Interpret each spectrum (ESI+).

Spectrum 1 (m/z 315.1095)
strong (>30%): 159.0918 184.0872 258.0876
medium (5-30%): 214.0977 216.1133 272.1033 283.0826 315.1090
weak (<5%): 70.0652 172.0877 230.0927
Ion C15H15N4O4+, likely [M+H]+ of C15H14N4O4; structure open. Class: Pteridines and derivatives. (p = 0.95). Retention 285 s.
Peak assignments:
  m/z 159.0918 C10H11N2+
  m/z 184.0872 C11H10N3+
  m/z 214.0977 C12H12N3O+
  m/z 216.1133 C12H14N3O+
  m/z 258.0876 C13H12N3O3+
  m/z 272.1033 C14H14N3O3+
  m/z 283.0826 C14H11N4O3+
  m/z 315.1090 precursor

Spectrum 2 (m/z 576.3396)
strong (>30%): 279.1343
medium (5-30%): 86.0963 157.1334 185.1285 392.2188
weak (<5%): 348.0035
Ion C29H46N5O7+, likely [M+H]+ of C29H45N5O7; structure open. Class: Polypeptides. (p = 0.98). Retention 285 s.
Peak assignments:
  m/z 86.0963 C5H12N+
  m/z 157.1334 C8H17N2O+
  m/z 185.1285 C9H17N2O2+
  m/z 279.1343 C14H19N2O4+
  m/z 392.2188 C20H30N3O5+

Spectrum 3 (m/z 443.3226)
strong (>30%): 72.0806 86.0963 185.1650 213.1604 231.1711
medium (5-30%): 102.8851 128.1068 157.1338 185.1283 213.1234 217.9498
Ion C22H43N4O5+, likely [M+H]+ of C22H42N4O5; structure open. Class: Polypeptides. (p = 0.97). Retention 287 s.
Peak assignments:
  m/z 72.0806 C4H10N+
  m/z 86.0963 C5H12N+
  m/z 128.1068 C7H14NO+
  m/z 157.1338 C8H17N2O+
  m/z 185.1283 C9H17N2O2+
  m/z 185.1650 C10H21N2O+
  m/z 213.1234 C10H17N2O3+
  m/z 213.1604 C11H21N2O2+
  m/z 231.1711 C11H23N2O3+
Structure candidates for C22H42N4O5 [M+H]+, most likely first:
  CC(C)CC(NC(=O)C(NC(=O)C(CC(C)C)NC(=O)C(N)C(C)C)C(C)C)C(=O)O 0.11
  other 0.89

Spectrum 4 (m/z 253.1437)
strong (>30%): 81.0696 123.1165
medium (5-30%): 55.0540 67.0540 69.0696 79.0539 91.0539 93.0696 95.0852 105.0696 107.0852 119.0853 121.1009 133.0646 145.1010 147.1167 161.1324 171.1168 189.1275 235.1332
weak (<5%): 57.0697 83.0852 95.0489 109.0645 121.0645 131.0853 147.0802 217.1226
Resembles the [M+H]+ spectrum of a known compound (C=C(C(=O)O)C1CCC2(C)CCCC(=C)C2C1O, m/z 251.1642); the precursor differs by +O -CH2. Ion C14H21O4+, neutral C14H20O4. The formula is firmer than the structure. Retention 289 s.
Peak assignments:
  m/z 55.0540 C4H7+
  m/z 67.0540 C5H7+
  m/z 69.0696 C5H9+
  m/z 79.0539 C6H7+
  m/z 81.0696 C6H9+
  m/z 83.0852 C6H11+
  m/z 91.0539 C7H7+
  m/z 93.0696 C7H9+
  m/z 95.0489 C6H7O+
  m/z 95.0852 C7H11+
  m/z 105.0696 C8H9+
  m/z 107.0852 C8H11+
  m/z 109.0645 C7H9O+
  m/z 119.0853 C9H11+
  m/z 121.0645 C8H9O+
  m/z 121.1009 C9H13+
  m/z 123.1165 C9H15+
  m/z 131.0853 C10H11+
  m/z 133.0646 C9H9O+
  m/z 145.1010 C11H13+
  m/z 147.0802 C10H11O+
  m/z 147.1167 C11H15+
  m/z 161.1324 C12H17+
  m/z 189.1275 C13H17O+

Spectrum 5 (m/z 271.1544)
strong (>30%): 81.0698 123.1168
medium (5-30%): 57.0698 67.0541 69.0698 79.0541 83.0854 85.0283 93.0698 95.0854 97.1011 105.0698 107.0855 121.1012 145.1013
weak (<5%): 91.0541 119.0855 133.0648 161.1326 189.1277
The ion is C14H23O5+. This ion alone may not settle the call. (p = 0.98). Retention 290 s.
Peak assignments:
  m/z 57.0698 C4H9+
  m/z 67.0541 C5H7+
  m/z 69.0698 C5H9+
  m/z 79.0541 C6H7+
  m/z 81.0698 C6H9+
  m/z 83.0854 C6H11+
  m/z 85.0283 C4H5O2+
  m/z 93.0698 C7H9+
  m/z 95.0854 C7H11+
  m/z 97.1011 C7H13+
  m/z 105.0698 C8H9+
  m/z 107.0855 C8H11+
  m/z 121.1012 C9H13+
  m/z 123.1168 C9H15+
  m/z 145.1013 C11H13+

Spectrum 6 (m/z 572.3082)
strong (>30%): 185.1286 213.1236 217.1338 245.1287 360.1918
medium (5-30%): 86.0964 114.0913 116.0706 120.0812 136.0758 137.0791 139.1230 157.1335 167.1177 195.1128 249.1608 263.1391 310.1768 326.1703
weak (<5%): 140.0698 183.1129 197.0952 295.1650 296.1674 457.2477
Ion C29H42N5O7+, likely [M+H]+ of C29H41N5O7; structure open. Class: Polypeptides. (p = 0.99). Retention 291 s.
Peak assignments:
  m/z 86.0964 C5H12N+
  m/z 114.0913 C6H12NO+
  m/z 116.0706 C5H10NO2+
  m/z 120.0812 C8H10N+
  m/z 136.0758 C8H10NO+
  m/z 139.1230 C8H15N2+
  m/z 140.0698 C7H10NO2+
  m/z 157.1335 C8H17N2O+
  m/z 167.1177 C9H15N2O+
  m/z 183.1129 C9H15N2O2+
  m/z 185.1286 C9H17N2O2+
  m/z 195.1128 C10H15N2O2+
  m/z 213.1236 C10H17N2O3+
  m/z 217.1338 C13H17N2O+
  m/z 245.1287 C14H17N2O2+
  m/z 263.1391 C14H19N2O3+
  m/z 295.1650 C15H23N2O4+
  m/z 310.1768 C15H24N3O4+
  m/z 326.1703 C15H24N3O5+
  m/z 360.1918 C19H26N3O4+

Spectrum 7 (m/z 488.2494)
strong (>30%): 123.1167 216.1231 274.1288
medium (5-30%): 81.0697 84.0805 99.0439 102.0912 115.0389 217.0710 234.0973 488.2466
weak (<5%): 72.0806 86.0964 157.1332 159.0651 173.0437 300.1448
Tentative composition C23H38NO10+. (p = 0.69). Retention 292 s.
Peak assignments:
  m/z 81.0697 C6H9+
  m/z 84.0805 C5H10N+
  m/z 99.0439 C5H7O2+
  m/z 102.0912 C5H12NO+
  m/z 115.0389 C5H7O3+
  m/z 123.1167 C9H15+
  m/z 159.0651 C7H11O4+
  m/z 216.1231 C10H18NO4+
  m/z 217.0710 C9H13O6+
  m/z 234.0973 C9H16NO6+
  m/z 274.1288 C12H20NO6+
  m/z 300.1448 C14H22NO6+
  m/z 488.2466 precursor

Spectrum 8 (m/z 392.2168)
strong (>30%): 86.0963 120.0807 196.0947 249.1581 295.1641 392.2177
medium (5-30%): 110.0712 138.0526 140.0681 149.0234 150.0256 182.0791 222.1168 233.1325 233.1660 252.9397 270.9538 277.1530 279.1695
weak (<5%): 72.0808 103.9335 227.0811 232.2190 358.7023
Ion C18H31N3NaO5+, likely [M+Na]+ of C18H31N3O5; structure open. Class: Carboxylic acids and derivatives. (p = 0.97). Retention 292 s.
Peak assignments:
  m/z 86.0963 C5H12N+
  m/z 110.0712 C5H8N3+
  m/z 120.0807 C8H10N+
  m/z 138.0526 C5H9NNaO2+
  m/z 140.0681 C5H11NNaO2+
  m/z 149.0234 C8H5O3+
  m/z 182.0791 C7H13NNaO3+
  m/z 196.0947 C8H15NNaO3+
  m/z 249.1581 C12H22N2NaO2+
  m/z 277.1530 C13H22N2NaO3+
  m/z 279.1695 C15H23N2O3+
  m/z 295.1641 C15H23N2O4+
  m/z 392.2177 precursor

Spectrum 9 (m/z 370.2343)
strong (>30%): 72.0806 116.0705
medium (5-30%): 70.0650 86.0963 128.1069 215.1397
Ion C18H32N3O5+, likely [M+H]+ of C18H31N3O5; structure open. Class: Carboxylic acids and derivatives. (p = 0.97). Retention 292 s.
Peak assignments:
  m/z 70.0650 C4H8N+
  m/z 72.0806 C4H10N+
  m/z 86.0963 C5H12N+
  m/z 116.0705 C5H10NO2+
  m/z 128.1069 C7H14NO+
  m/z 215.1397 C10H19N2O3+

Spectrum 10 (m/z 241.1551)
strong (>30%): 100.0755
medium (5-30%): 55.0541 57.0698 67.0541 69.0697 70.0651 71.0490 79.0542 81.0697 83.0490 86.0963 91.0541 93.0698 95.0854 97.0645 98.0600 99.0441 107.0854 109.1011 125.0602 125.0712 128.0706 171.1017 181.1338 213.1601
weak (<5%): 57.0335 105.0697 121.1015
Ion C12H21N2O3+, likely [M+H]+ of C12H20N2O3; structure open. Class: Carboxylic acids and derivatives. (p = 0.96). Retention 293 s.
Peak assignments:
  m/z 55.0541 C4H7+
  m/z 57.0335 C3H5O+
  m/z 57.0698 C4H9+
  m/z 67.0541 C5H7+
  m/z 69.0697 C5H9+
  m/z 70.0651 C4H8N+
  m/z 71.0490 C4H7O+
  m/z 79.0542 C6H7+
  m/z 81.0697 C6H9+
  m/z 83.0490 C5H7O+
  m/z 86.0963 C5H12N+
  m/z 91.0541 C7H7+
  m/z 93.0698 C7H9+
  m/z 95.0854 C7H11+
  m/z 97.0645 C6H9O+
  m/z 98.0600 C5H8NO+
  m/z 99.0441 C5H7O2+
  m/z 100.0755 C5H10NO+
  m/z 105.0697 C8H9+
  m/z 107.0854 C8H11+
  m/z 109.1011 C8H13+
  m/z 121.1015 C9H13+
  m/z 125.0602 C7H9O2+
  m/z 125.0712 C6H9N2O+
  m/z 128.0706 C6H10NO2+
  m/z 171.1017 C9H15O3+
  m/z 181.1338 C10H17N2O+
  m/z 213.1601 C11H21N2O2+
Structure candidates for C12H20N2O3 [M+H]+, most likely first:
  Gallaecimonamide B, COC12CCCN1C(=O)C(CC(C)C)NC2=O 0.42
  Methylcordysinin A, COC1CCC2C(=O)NC(CC(C)C)C(=O)N12 0.08
  COC1CC2C(=O)NC(CC(C)C)C(=O)N2C1 (in silico) 0.05
  other 0.45

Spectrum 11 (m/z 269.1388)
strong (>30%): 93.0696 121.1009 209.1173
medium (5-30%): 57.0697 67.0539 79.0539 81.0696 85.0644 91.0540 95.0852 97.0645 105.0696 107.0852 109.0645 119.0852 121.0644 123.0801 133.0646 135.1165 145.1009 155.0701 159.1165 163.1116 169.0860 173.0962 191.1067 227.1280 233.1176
The ion is C14H21O5+. (p = 0.99). Retention 294 s.
Peak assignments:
  m/z 57.0697 C4H9+
  m/z 67.0539 C5H7+
  m/z 79.0539 C6H7+
  m/z 81.0696 C6H9+
  m/z 85.0644 C5H9O+
  m/z 91.0540 C7H7+
  m/z 93.0696 C7H9+
  m/z 95.0852 C7H11+
  m/z 97.0645 C6H9O+
  m/z 105.0696 C8H9+
  m/z 107.0852 C8H11+
  m/z 109.0645 C7H9O+
  m/z 119.0852 C9H11+
  m/z 121.0644 C8H9O+
  m/z 121.1009 C9H13+
  m/z 123.0801 C8H11O+
  m/z 133.0646 C9H9O+
  m/z 135.1165 C10H15+
  m/z 145.1009 C11H13+
  m/z 155.0701 C8H11O3+
  m/z 159.1165 C12H15+
  m/z 163.1116 C11H15O+
  m/z 169.0860 C9H13O3+
  m/z 173.0962 C12H13O+
  m/z 191.1067 C12H15O2+
  m/z 209.1173 C12H17O3+
  m/z 227.1280 C12H19O4+
  m/z 233.1176 C14H17O3+

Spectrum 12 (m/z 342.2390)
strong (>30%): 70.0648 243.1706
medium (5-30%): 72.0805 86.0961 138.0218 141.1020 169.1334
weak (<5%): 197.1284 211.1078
Ion C17H32N3O4+, likely [M+H]+ of C17H31N3O4; structure open. (p = 0.97). Retention 294 s.
Peak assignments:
  m/z 70.0648 C4H8N+
  m/z 72.0805 C4H10N+
  m/z 86.0961 C5H12N+
  m/z 141.1020 C7H13N2O+
  m/z 169.1334 C9H17N2O+
  m/z 211.1078 C10H15N2O3+
  m/z 243.1706 C12H23N2O3+

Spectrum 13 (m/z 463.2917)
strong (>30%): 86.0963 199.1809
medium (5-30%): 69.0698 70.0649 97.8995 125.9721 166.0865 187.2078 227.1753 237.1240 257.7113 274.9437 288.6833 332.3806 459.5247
Ion C24H39N4O5+, likely [M+H]+ of C24H38N4O5; structure open. Class: Polypeptides. (p = 0.94). Retention 294 s.
Peak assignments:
  m/z 69.0698 C5H9+
  m/z 70.0649 C4H8N+
  m/z 86.0963 C5H12N+
  m/z 166.0865 C9H12NO2+
  m/z 199.1809 C11H23N2O+
  m/z 227.1753 C12H23N2O2+
  m/z 237.1240 C12H17N2O3+
Structure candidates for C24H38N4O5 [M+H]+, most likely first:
  CC(C)CC(N)C(=O)NC(CC(C)C)C(=O)NC(C)C(=O)NC(Cc1ccccc1)C(=O)O 0.18
  CCC(C)C(NC(=O)C(N)CC(C)C)C(=O)NC(C)C(=O)NC(Cc1ccccc1)C(=O)O (in silico) 0.03
  other 0.79

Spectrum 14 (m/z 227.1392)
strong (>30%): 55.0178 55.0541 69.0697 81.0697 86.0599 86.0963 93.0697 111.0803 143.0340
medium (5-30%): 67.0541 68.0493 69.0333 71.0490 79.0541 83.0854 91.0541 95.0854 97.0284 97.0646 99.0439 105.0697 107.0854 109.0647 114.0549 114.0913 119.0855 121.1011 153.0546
Ion C11H19N2O3+, likely [M+H]+ of C11H18N2O3; structure open. Class: Carboxylic acids and derivatives. (p = 0.90). Retention 294 s.
Peak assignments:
  m/z 55.0178 C3H3O+
  m/z 55.0541 C4H7+
  m/z 67.0541 C5H7+
  m/z 68.0493 C4H6N+
  m/z 69.0333 C4H5O+
  m/z 69.0697 C5H9+
  m/z 71.0490 C4H7O+
  m/z 79.0541 C6H7+
  m/z 81.0697 C6H9+
  m/z 83.0854 C6H11+
  m/z 86.0599 C4H8NO+
  m/z 86.0963 C5H12N+
  m/z 91.0541 C7H7+
  m/z 93.0697 C7H9+
  m/z 95.0854 C7H11+
  m/z 97.0284 C5H5O2+
  m/z 97.0646 C6H9O+
  m/z 99.0439 C5H7O2+
  m/z 105.0697 C8H9+
  m/z 107.0854 C8H11+
  m/z 109.0647 C7H9O+
  m/z 111.0803 C7H11O+
  m/z 114.0549 C5H8NO2+
  m/z 114.0913 C6H12NO+
  m/z 119.0855 C9H11+
  m/z 121.1011 C9H13+
  m/z 153.0546 C8H9O3+
Structure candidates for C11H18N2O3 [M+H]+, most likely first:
  CC(C)CC1NC(=O)C2C(O)CCN2C1=O 0.13
  other 0.87

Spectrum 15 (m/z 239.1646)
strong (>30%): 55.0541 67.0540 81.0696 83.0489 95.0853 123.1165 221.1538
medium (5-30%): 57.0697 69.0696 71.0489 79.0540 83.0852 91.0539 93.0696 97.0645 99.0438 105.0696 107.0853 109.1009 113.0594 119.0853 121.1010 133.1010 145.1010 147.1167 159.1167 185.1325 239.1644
The ion is C14H23O3+. (p = 1.00). Retention 295 s.
Peak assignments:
  m/z 55.0541 C4H7+
  m/z 57.0697 C4H9+
  m/z 67.0540 C5H7+
  m/z 69.0696 C5H9+
  m/z 71.0489 C4H7O+
  m/z 79.0540 C6H7+
  m/z 81.0696 C6H9+
  m/z 83.0489 C5H7O+
  m/z 83.0852 C6H11+
  m/z 91.0539 C7H7+
  m/z 93.0696 C7H9+
  m/z 95.0853 C7H11+
  m/z 97.0645 C6H9O+
  m/z 99.0438 C5H7O2+
  m/z 105.0696 C8H9+
  m/z 107.0853 C8H11+
  m/z 109.1009 C8H13+
  m/z 113.0594 C6H9O2+
  m/z 119.0853 C9H11+
  m/z 121.1010 C9H13+
  m/z 123.1165 C9H15+
  m/z 133.1010 C10H13+
  m/z 145.1010 C11H13+
  m/z 147.1167 C11H15+
  m/z 159.1167 C12H15+
  m/z 185.1325 C14H17+
  m/z 221.1538 C14H21O2+
  m/z 239.1644 precursor

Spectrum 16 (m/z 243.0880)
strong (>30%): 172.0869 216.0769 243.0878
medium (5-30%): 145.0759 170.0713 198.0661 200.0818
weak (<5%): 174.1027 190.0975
[M+H]+, C12H10N4O2, Cc1cc2nc3nc(O)nc(O)c3nc2cc1C, lumichrome [level 2]. Belongs to Organoheterocyclic compounds / Pteridines and derivatives. Retention 295 s.
Peak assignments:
  m/z 145.0759 C9H9N2+
  m/z 170.0713 C10H8N3+
  m/z 172.0869 C10H10N3+
  m/z 198.0661 C11H8N3O+
  m/z 200.0818 C11H10N3O+
  m/z 216.0769 C11H10N3O2+
  m/z 243.0878 precursor

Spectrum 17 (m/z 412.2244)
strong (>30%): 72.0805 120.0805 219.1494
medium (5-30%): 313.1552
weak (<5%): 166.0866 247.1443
Ion C23H30N3O4+, likely [M+H]+ of C23H29N3O4; structure open. (p = 1.00). Retention 297 s.
Peak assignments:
  m/z 72.0805 C4H10N+
  m/z 120.0805 C8H10N+
  m/z 166.0866 C9H12NO2+
  m/z 219.1494 C13H19N2O+
  m/z 247.1443 C14H19N2O2+
  m/z 313.1552 C18H21N2O3+
Structure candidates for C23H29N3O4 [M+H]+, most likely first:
  Val-Phe-Phe, CC(C)C(N)C(=O)NC(Cc1ccccc1)C(=O)NC(Cc1ccccc1)C(=O)O 0.30
  Phe-Val-Phe, CC(C)C(NC(=O)C(N)Cc1ccccc1)C(=O)NC(Cc1ccccc1)C(=O)O 0.04
  other 0.66

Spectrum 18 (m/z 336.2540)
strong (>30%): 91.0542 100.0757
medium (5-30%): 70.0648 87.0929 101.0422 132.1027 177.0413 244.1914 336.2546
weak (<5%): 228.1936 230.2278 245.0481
The ion is C20H34NO3+. (p = 1.00). Retention 298 s.
Peak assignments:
  m/z 70.0648 C4H8N+
  m/z 91.0542 C7H7+
  m/z 100.0757 C5H10NO+
  m/z 132.1027 C6H14NO2+
  m/z 244.1914 C13H26NO3+
  m/z 336.2546 precursor

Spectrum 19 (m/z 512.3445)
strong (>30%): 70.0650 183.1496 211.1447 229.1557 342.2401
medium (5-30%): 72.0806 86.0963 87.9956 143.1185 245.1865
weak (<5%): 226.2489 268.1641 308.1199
Ion C25H46N5O6+, likely [M+H]+ of C25H45N5O6; structure open. Class: Polypeptides. (p = 0.96). Retention 299 s.
Peak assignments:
  m/z 70.0650 C4H8N+
  m/z 72.0806 C4H10N+
  m/z 86.0963 C5H12N+
  m/z 143.1185 C7H15N2O+
  m/z 183.1496 C10H19N2O+
  m/z 211.1447 C11H19N2O2+
  m/z 245.1865 C12H25N2O3+

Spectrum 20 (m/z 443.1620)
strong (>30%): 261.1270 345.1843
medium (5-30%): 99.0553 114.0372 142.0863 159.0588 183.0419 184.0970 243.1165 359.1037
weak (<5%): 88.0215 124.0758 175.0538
Ion C16H32N2O8PS+, likely [M+H]+ of C16H31N2O8PS; structure open. Class: Carboxylic acids and derivatives. (p = 0.90). Retention 301 s.
Peak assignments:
  m/z 88.0215 C3H6NS+
  m/z 99.0553 C4H7N2O+
  m/z 114.0372 C5H8NS+
  m/z 142.0863 C7H12NO2+
  m/z 159.0588 C6H11N2OS+
  m/z 183.0419 C5H12O5P+
  m/z 184.0970 C9H14NO3+
  m/z 243.1165 C11H19N2O2S+
  m/z 261.1270 C11H21N2O3S+
  m/z 345.1843 C16H29N2O4S+
  m/z 359.1037 C11H24N2O7PS+

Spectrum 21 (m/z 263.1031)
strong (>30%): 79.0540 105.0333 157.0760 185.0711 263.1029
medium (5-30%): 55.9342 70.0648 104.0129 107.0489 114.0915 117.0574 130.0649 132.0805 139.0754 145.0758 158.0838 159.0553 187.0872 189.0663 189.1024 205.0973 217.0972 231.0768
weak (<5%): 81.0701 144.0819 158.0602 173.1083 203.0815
The ion is C13H15N2O4+. (p = 0.94). Retention 302 s.
Peak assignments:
  m/z 70.0648 C4H8N+
  m/z 79.0540 C6H7+
  m/z 81.0701 C6H9+
  m/z 105.0333 C7H5O+
  m/z 107.0489 C7H7O+
  m/z 130.0649 C9H8N+
  m/z 132.0805 C9H10N+
  m/z 139.0754 C8H11O2+
  m/z 145.0758 C9H9N2+
  m/z 157.0760 C10H9N2+
  m/z 158.0602 C10H8NO+
  m/z 158.0838 C10H10N2+•
  m/z 159.0553 C9H7N2O+
  m/z 185.0711 C11H9N2O+
  m/z 187.0872 C11H11N2O+
  m/z 189.0663 C10H9N2O2+
  m/z 189.1024 C11H13N2O+
  m/z 203.0815 C11H11N2O2+
  m/z 205.0973 C11H13N2O2+
  m/z 217.0972 C12H13N2O2+
  m/z 231.0768 C12H11N2O3+
  m/z 263.1029 precursor

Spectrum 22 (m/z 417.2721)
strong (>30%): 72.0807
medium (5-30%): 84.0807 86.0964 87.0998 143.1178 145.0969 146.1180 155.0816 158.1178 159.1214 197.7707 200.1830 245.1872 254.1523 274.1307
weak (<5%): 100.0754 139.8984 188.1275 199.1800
Ion C19H37N4O6+, likely [M+H]+ of C19H36N4O6; structure open. Class: Polypeptides. (p = 0.91). Retention 302 s.
Peak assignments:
  m/z 72.0807 C4H10N+
  m/z 84.0807 C5H10N+
  m/z 86.0964 C5H12N+
  m/z 100.0754 C5H10NO+
  m/z 143.1178 C7H15N2O+
  m/z 145.0969 C6H13N2O2+
  m/z 146.1180 C7H16NO2+
  m/z 155.0816 C7H11N2O2+
  m/z 158.1178 C8H16NO2+
  m/z 188.1275 C9H18NO3+
  m/z 199.1800 C11H23N2O+

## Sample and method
Source: Streptomyces coelicolor
MS platform: Orbitrap ID-X
Method: Orbitrap ID-X LC-MS/MS
Extract: butanol
Title: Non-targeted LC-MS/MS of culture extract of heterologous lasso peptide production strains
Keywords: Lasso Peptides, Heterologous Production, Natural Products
